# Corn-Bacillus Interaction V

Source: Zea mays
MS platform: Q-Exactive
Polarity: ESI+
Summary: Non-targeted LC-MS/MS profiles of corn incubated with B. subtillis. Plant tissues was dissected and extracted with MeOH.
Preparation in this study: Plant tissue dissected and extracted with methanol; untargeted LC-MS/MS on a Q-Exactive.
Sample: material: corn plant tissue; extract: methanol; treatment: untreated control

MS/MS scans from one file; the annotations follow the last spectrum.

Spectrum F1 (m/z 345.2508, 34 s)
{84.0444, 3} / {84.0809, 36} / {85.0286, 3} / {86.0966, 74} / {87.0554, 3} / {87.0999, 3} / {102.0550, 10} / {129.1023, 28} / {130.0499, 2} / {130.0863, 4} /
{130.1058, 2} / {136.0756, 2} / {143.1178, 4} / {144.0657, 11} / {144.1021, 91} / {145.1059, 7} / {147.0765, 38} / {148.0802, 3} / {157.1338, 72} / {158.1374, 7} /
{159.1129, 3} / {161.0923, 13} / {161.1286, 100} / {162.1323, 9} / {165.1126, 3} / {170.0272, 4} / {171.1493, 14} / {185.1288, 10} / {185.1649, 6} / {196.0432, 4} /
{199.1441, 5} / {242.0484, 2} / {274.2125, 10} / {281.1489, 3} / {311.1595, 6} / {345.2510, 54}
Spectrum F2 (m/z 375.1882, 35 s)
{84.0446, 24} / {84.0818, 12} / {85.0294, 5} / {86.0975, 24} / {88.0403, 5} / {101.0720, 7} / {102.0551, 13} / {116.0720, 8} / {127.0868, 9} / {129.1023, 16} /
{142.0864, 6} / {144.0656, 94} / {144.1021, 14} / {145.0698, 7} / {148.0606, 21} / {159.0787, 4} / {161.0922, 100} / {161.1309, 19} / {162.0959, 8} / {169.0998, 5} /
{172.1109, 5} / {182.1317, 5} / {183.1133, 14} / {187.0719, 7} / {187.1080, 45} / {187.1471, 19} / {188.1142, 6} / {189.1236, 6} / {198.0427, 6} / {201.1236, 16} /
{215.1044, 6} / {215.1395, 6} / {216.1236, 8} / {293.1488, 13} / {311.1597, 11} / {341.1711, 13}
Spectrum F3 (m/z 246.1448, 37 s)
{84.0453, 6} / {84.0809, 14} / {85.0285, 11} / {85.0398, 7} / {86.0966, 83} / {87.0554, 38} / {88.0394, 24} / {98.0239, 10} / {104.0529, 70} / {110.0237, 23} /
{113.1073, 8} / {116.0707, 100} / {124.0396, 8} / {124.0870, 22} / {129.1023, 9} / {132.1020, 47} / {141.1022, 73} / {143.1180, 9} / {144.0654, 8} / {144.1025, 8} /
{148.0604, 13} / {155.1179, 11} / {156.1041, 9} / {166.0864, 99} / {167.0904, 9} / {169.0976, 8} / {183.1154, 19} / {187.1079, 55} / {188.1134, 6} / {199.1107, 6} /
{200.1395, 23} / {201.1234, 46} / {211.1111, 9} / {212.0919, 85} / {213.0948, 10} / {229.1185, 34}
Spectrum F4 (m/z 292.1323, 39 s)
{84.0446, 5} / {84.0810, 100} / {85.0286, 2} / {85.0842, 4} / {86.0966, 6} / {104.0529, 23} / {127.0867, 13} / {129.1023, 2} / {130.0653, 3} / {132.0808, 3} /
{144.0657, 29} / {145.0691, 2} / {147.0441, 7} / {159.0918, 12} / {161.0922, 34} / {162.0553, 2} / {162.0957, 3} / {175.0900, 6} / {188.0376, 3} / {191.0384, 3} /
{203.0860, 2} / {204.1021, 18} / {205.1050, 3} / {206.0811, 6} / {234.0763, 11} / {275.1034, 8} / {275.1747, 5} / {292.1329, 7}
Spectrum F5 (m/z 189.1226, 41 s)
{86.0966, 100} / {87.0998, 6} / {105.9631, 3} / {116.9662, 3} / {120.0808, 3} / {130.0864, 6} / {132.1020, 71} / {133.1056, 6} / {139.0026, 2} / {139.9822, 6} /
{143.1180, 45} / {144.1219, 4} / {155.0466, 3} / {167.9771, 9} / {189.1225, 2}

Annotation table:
F1 (345.2508): Likely formula C16H32N4O4 ([M+H]+, ion C16H33N4O4+). Likely class: Polypeptides. Confidence 0.99.
Fragment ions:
- 84.0809 = C5H10N+
- 86.0966 = C5H12N+
- 102.0550 = C4H8NO2+
- 129.1023 = C6H13N2O+
- 130.0863 = C6H12NO2+
- 144.0657 = C6H10NO3+
- 144.1021 = C7H14NO2+
- 147.0765 = C5H11N2O3+
- 157.1338 = C8H17N2O+
- 161.0923 = C6H13N2O3+
- 161.1286 = C7H17N2O2+
- 171.1493 = C9H19N2O+
- 185.1288 = C9H17N2O2+
- 185.1649 = C10H21N2O+
- 199.1441 = C10H19N2O2+
- 274.2125 = C13H28N3O3+ (loss of C3H5NO)
- 345.2510 = C16H33N4O4+ (precursor)
F2 (375.1882): Likely formula C15H26N4O7 ([M+H]+, ion C15H27N4O7+).
Fragment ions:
- 84.0446 = C4H6NO+
- 88.0403 = C3H6NO2+
- 102.0551 = C4H8NO2+
- 127.0868 = C6H11N2O+
- 129.1023 = C6H13N2O+
- 142.0864 = C7H12NO2+
- 144.0656 = C6H10NO3+
- 144.1021 = C7H14NO2+
- 148.0606 = C5H10NO4+
- 161.0922 = C6H13N2O3+
- 183.1133 = C9H15N2O2+
- 187.0719 = C7H11N2O4+
- 187.1080 = C8H15N2O3+
- 189.1236 = C8H17N2O3+
- 201.1236 = C9H17N2O3+
- 215.1395 = C10H19N2O3+
- 216.1236 = C10H18NO4+
F3 (246.1448): Likely formula C10H19N3O4 ([M+H]+, ion C10H20N3O4+). Likely class: Carboxylic acids and derivatives.
Chance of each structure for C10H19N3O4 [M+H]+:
- Asparaginyl-Isoleucine, CCC(C)C(NC(=O)C(N)CC(N)=O)C(=O)O 0.07
- Asn-Leu, CC(C)CC(NC(=O)C(N)CC(N)=O)C(=O)O 0.05
- none of these 0.88
Fragment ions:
- 84.0453 = C4H6NO+
- 84.0809 = C5H10N+
- 85.0285 = C4H5O2+
- 85.0398 = C3H5N2O+
- 86.0966 = C5H12N+
- 87.0554 = C3H7N2O+
- 88.0394 = C3H6NO2+
- 98.0239 = C4H4NO2+
- 110.0237 = C5H4NO2+
- 113.1073 = C6H13N2+
- 116.0707 = C5H10NO2+
- 124.0396 = C6H6NO2+
- 124.0870 = C6H10N3+
- 129.1023 = C6H13N2O+
- 132.1020 = C6H14NO2+
- 141.1022 = C7H13N2O+
- 143.1180 = C7H15N2O+
- 144.0654 = C6H10NO3+
- 144.1025 = C7H14NO2+
- 148.0604 = C5H10NO4+ (loss of C5H10N2)
- 155.1179 = C8H15N2O+ (loss of C2H5NO3)
- 166.0864 = C9H12NO2+ (loss of CH8N2O2)
- 169.0976 = C8H13N2O2+ (loss of C2H7NO2)
- 187.1079 = C8H15N2O3+ (loss of C2H5NO)
- 200.1395 = C9H18N3O2+ (loss of CH2O2)
- 201.1234 = C9H17N2O3+ (loss of CH3NO)
- 229.1185 = C10H17N2O4+ (loss of NH3)
F4 (292.1323): Formula only (level 4): C11H21N3O4S, [M+H]+.
Fragment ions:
- 84.0446 = C4H6NO+
- 84.0810 = C5H10N+
- 86.0966 = C5H12N+
- 104.0529 = C4H10NS+
- 127.0867 = C6H11N2O+
- 144.0657 = C6H10NO3+
- 147.0441 = C9H7O2+
- 159.0918 = C10H11N2+
- 161.0922 = C6H13N2O3+
- 175.0900 = C7H15N2OS+
- 292.1329 = C11H22N3O4S+ (precursor)
F5 (189.1226): The ion is C8H17N2O3+. Likely class: Carboxylic acids and derivatives. Confidence 1.00.
Fragment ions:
- 86.0966 = C5H12N+
- 130.0864 = C6H12NO2+ (loss of C2H5NO)
- 132.1020 = C6H14NO2+ (loss of C2H3NO)
- 143.1180 = C7H15N2O+ (loss of CH2O2)
- 189.1225 = C8H17N2O3+ (precursor)
